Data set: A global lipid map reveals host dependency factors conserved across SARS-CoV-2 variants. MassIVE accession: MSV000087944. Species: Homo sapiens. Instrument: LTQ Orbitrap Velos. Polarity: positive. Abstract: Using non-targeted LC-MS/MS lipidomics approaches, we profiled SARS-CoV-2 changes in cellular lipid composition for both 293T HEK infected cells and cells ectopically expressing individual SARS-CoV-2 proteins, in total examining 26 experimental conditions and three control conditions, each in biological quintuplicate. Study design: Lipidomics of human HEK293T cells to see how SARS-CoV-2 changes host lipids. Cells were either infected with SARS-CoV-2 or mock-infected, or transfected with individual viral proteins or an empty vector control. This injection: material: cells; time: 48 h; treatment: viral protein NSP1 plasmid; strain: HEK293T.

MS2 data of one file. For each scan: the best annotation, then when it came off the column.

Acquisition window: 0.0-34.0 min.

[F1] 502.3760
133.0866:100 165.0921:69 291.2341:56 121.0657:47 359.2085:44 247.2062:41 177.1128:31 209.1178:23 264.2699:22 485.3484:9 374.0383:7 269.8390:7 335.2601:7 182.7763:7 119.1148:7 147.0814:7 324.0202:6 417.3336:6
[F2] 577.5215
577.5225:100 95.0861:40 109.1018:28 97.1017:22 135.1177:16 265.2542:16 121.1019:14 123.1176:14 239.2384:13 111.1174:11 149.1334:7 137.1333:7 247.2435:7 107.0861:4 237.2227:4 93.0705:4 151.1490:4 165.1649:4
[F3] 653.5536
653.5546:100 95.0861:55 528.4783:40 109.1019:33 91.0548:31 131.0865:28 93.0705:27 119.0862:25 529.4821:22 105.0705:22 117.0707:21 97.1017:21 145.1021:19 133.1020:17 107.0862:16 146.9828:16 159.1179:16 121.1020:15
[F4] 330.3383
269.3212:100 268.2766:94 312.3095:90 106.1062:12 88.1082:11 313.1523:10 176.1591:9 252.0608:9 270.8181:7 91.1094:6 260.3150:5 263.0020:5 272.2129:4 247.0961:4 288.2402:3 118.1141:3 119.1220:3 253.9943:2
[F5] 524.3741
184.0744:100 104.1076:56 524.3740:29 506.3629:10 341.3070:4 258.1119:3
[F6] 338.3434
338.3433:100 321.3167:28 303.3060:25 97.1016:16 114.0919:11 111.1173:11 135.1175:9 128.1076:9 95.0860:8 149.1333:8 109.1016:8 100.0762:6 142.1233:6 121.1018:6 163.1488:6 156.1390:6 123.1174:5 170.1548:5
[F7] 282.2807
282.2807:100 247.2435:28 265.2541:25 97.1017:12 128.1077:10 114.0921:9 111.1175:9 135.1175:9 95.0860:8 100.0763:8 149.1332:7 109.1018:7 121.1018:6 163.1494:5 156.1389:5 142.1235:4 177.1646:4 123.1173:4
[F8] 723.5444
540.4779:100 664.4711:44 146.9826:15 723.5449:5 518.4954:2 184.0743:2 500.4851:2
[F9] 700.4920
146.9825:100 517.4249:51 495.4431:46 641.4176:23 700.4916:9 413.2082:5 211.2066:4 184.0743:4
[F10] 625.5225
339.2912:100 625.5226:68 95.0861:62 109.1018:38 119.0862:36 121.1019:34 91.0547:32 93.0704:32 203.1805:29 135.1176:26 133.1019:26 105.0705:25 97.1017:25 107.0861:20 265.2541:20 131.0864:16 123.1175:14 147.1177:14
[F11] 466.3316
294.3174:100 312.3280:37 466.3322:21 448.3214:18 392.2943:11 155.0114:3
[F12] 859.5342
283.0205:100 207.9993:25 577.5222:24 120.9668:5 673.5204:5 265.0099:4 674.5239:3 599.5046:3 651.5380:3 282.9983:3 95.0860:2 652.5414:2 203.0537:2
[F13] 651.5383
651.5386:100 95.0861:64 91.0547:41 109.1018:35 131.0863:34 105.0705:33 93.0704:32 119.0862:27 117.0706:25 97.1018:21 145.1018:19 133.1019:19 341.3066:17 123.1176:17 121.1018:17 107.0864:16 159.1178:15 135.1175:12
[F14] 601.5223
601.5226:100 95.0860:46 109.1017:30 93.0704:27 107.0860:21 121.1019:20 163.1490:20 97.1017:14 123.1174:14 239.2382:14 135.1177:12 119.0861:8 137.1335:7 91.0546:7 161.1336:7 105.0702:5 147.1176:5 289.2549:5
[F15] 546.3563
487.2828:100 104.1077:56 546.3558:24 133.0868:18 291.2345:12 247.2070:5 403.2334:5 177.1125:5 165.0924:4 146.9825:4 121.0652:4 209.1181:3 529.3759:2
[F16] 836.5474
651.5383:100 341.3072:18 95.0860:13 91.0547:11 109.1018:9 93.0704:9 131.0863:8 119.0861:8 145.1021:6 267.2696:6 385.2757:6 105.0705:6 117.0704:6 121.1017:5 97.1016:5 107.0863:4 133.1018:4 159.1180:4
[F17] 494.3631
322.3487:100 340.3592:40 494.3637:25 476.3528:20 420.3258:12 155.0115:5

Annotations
F1 (502.3760): The ion is C27H52NO7+. Estimated probability 1.00. tR 9.9 min.
Annotated peaks: m/z 485.3484 C27H49O7+ loss of NH3 | m/z 359.2085 C18H31O7+ | m/z 264.2699 C18H34N+ | m/z 247.2062 C17H27O+ | m/z 209.1178 C12H17O3+ | m/z 165.0921 C10H13O2+ | m/z 147.0814 C10H11O+ | m/z 121.0657 C8H9O+
F2 (577.5215): The ion is C37H69O4+. Estimated probability 1.00. tR 17.0 min.
Annotated peaks: m/z 577.5225 C37H69O4+ (precursor) | m/z 265.2542 C18H33O+ | m/z 247.2435 C18H31+ | m/z 239.2384 C16H31O+ | m/z 237.2227 C16H29O+ | m/z 165.1649 C12H21+ | m/z 151.1490 C11H19+ | m/z 149.1334 C11H17+ | m/z 137.1333 C10H17+ | m/z 135.1177 C10H15+ | m/z 123.1176 C9H15+ | m/z 121.1019 C9H13+ | m/z 111.1174 C8H15+ | m/z 109.1018 C8H13+ | m/z 107.0861 C8H11+ | m/z 97.1017 C7H13+ | m/z 95.0861 C7H11+ | m/z 93.0705 C7H9+
F3 (653.5536): The ion is C43H73O4+. tR 17.4 min.
Annotated peaks: m/z 653.5546 C43H73O4+ (precursor) | m/z 159.1179 C12H15+ | m/z 145.1021 C11H13+ | m/z 133.1020 C10H13+ | m/z 131.0865 C10H11+ | m/z 121.1020 C9H13+ | m/z 119.0862 C9H11+ | m/z 117.0707 C9H9+ | m/z 109.1019 C8H13+ | m/z 107.0862 C8H11+ | m/z 105.0705 C8H9+ | m/z 97.1017 C7H13+ | m/z 95.0861 C7H11+ | m/z 93.0705 C7H9+ | m/z 91.0548 C7H7+
F4 (330.3383): The ion is C20H44NO2+. tR 14.4 min.
Structure candidates for C20H40O2 [M+NH4]+, most likely first: 20% eicosanoate, CCCCCCCCCCCCCCCCCCCC(=O)O | 3% ethyl stearate, CCCCCCCCCCCCCCCCCC(=O)OCC | 77% other
Annotated peaks: m/z 269.3212 C19H41+ loss of CH3NO2
F5 (524.3741): LPC 18:0, C26H54NO7P, [M+H]+; lysophosphatidylcholine by its class-specific fragments. tR 9.3 min.
Annotated peaks: m/z 524.3740 C26H55NO7P+ (precursor) | m/z 506.3629 C26H53NO6P+ loss of H2O | m/z 184.0744 C5H15NO4P+ | m/z 104.1076 C5H14NO+
F6 (338.3434): FA 22:1 amide, C22H43NO, [M+H]+ (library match). tR 14.1 min.
Annotated peaks: m/z 338.3433 C22H44NO+ (precursor) | m/z 321.3167 C22H41O+ loss of NH3 | m/z 303.3060 C22H39+ loss of H2O + NH3 | m/z 170.1548 C10H20NO+ | m/z 163.1488 C12H19+ | m/z 156.1390 C9H18NO+ | m/z 149.1333 C11H17+ | m/z 142.1233 C8H16NO+ | m/z 135.1175 C10H15+ | m/z 128.1076 C7H14NO+ | m/z 123.1174 C9H15+ | m/z 121.1018 C9H13+ | m/z 114.0919 C6H12NO+ | m/z 111.1173 C8H15+ | m/z 109.1016 C8H13+ | m/z 97.1016 C7H13+
F7 (282.2807): [M+H]+ of FA 18:1 amide, C18H35NO; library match, given at the level the spectrum supports. Double-bond position and branching are not determined. tR 9.8 min.
Annotated peaks: m/z 282.2807 C18H36NO+ (precursor) | m/z 265.2541 C18H33O+ loss of NH3 | m/z 247.2435 C18H31+ loss of H2O + NH3 | m/z 156.1389 C9H18NO+ | m/z 149.1332 C11H17+ | m/z 142.1235 C8H16NO+ | m/z 135.1175 C10H15+ | m/z 128.1077 C7H14NO+ | m/z 123.1173 C9H15+ | m/z 121.1018 C9H13+ | m/z 114.0921 C6H12NO+ | m/z 111.1175 C8H15+ | m/z 109.1018 C8H13+ | m/z 100.0763 C5H10NO+ | m/z 97.1017 C7H13+ | m/z 95.0860 C7H11+
F8 (723.5444): [M+Na]+ of SM 34:2;O2, C39H77N2O6P. Estimated probability 0.98. tR 16.5 min.
Annotated peaks: m/z 723.5449 C39H77N2NaO6P+ (precursor) | m/z 664.4711 C36H68NNaO6P+ loss of C3H9N | m/z 540.4779 C34H63NNaO2+ | m/z 146.9826 C2H5NaO4P+
F9 (700.4920): Level 3: C36H72NO8P | [M+Na]+ | PC 28:0 or isomer. tR 16.2 min.
Annotated peaks: m/z 700.4916 C36H72NNaO8P+ (precursor) | m/z 517.4249 C31H58NaO4+ | m/z 495.4431 C31H59O4+ | m/z 413.2082 C19H35NaO6P+ | m/z 211.2066 C14H27O+ | m/z 146.9825 C2H5NaO4P+
F10 (625.5225): Ion C41H69O4+, likely [M+H-H2O]+ of C41H70O5; structure open. Estimated probability 0.98. tR 15.4 min.
Annotated peaks: m/z 625.5226 C41H69O4+ (precursor) | m/z 339.2912 C21H39O3+ | m/z 265.2541 C18H33O+ | m/z 203.1805 C15H23+ | m/z 147.1177 C11H15+ | m/z 135.1176 C10H15+ | m/z 133.1019 C10H13+ | m/z 131.0864 C10H11+ | m/z 123.1175 C9H15+ | m/z 121.1019 C9H13+ | m/z 119.0862 C9H11+ | m/z 109.1018 C8H13+ | m/z 107.0861 C8H11+ | m/z 105.0705 C8H9+ | m/z 97.1017 C7H13+ | m/z 95.0861 C7H11+ | m/z 93.0704 C7H9+ | m/z 91.0547 C7H7+
F11 (466.3316): Ion C23H49NO6P+, likely [M+H]+ of C23H48NO6P; structure open. Estimated probability 0.98. tR 10.3 min.
Annotated peaks: m/z 466.3322 C23H49NO6P+ (precursor) | m/z 448.3214 C23H47NO5P+ loss of H2O | m/z 392.2943 C20H43NO4P+ loss of C3H6O2 | m/z 312.3280 C20H42NO+ | m/z 294.3174 C20H40N+
F12 (859.5342): [M+Na]+ of PI 34:1, C43H81O13P. Estimated probability 0.98. tR 17.0 min.
Annotated peaks: m/z 577.5222 C37H69O4+ | m/z 283.0205 C6H13NaO9P+
F13 (651.5383): Ion C43H71O4+, likely [M+H-H2O]+ of C43H72O5; structure open. tR 15.4 min.
Annotated peaks: m/z 651.5386 C43H71O4+ (precursor) | m/z 341.3066 C21H41O3+ | m/z 159.1178 C12H15+ | m/z 145.1018 C11H13+ | m/z 135.1175 C10H15+ | m/z 133.1019 C10H13+ | m/z 131.0863 C10H11+ | m/z 123.1176 C9H15+ | m/z 121.1018 C9H13+ | m/z 119.0862 C9H11+ | m/z 117.0706 C9H9+ | m/z 109.1018 C8H13+ | m/z 107.0864 C8H11+ | m/z 105.0705 C8H9+ | m/z 97.1018 C7H13+ | m/z 95.0861 C7H11+ | m/z 93.0704 C7H9+ | m/z 91.0547 C7H7+
F14 (601.5223): Ion C39H69O4+, likely [M+H-H2O]+ of C39H70O5; structure open. Likely class: Glycerolipids. Estimated probability 0.96. tR 16.0 min.
Annotated peaks: m/z 601.5226 C39H69O4+ (precursor) | m/z 289.2549 C20H33O+ | m/z 239.2382 C16H31O+ | m/z 163.1490 C12H19+ | m/z 161.1336 C12H17+ | m/z 147.1176 C11H15+ | m/z 137.1335 C10H17+ | m/z 135.1177 C10H15+ | m/z 123.1174 C9H15+ | m/z 121.1019 C9H13+ | m/z 119.0861 C9H11+ | m/z 109.1017 C8H13+ | m/z 107.0860 C8H11+ | m/z 105.0702 C8H9+ | m/z 97.1017 C7H13+ | m/z 95.0860 C7H11+ | m/z 93.0704 C7H9+ | m/z 91.0546 C7H7+
F15 (546.3563): [M+Na]+ of LPC 18:0, C26H54NO7P; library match, given at the level the spectrum supports. tR 9.4 min.
Annotated peaks: m/z 546.3558 C26H54NNaO7P+ (precursor) | m/z 487.2828 C23H45NaO7P+ loss of C3H9N | m/z 291.2345 C19H31O2+ | m/z 146.9825 C2H5NaO4P+ | m/z 104.1077 C5H14NO+
F16 (836.5474): Lipid: PS 40:6 (C46H78NO10P, [M+H]+). tR 17.0 min.
Annotated peaks: m/z 385.2757 C25H37O3+ | m/z 341.3072 C21H41O3+ | m/z 267.2696 C18H35O+ | m/z 145.1021 C11H13+ | m/z 133.1018 C10H13+ | m/z 131.0863 C10H11+ | m/z 121.1017 C9H13+ | m/z 119.0861 C9H11+ | m/z 117.0704 C9H9+ | m/z 109.1018 C8H13+ | m/z 107.0863 C8H11+ | m/z 105.0705 C8H9+ | m/z 97.1016 C7H13+ | m/z 95.0860 C7H11+ | m/z 93.0704 C7H9+ | m/z 91.0547 C7H7+
F17 (494.3631): [M+H]+ of LPE O-20:1, C25H52NO6P. tR 12.5 min.
Annotated peaks: m/z 494.3637 C25H53NO6P+ (precursor) | m/z 476.3528 C25H51NO5P+ loss of H2O | m/z 420.3258 C22H47NO4P+ loss of C3H6O2 | m/z 340.3592 C22H46NO+ | m/z 322.3487 C22H44N+ | m/z 155.0115 C3H8O5P+
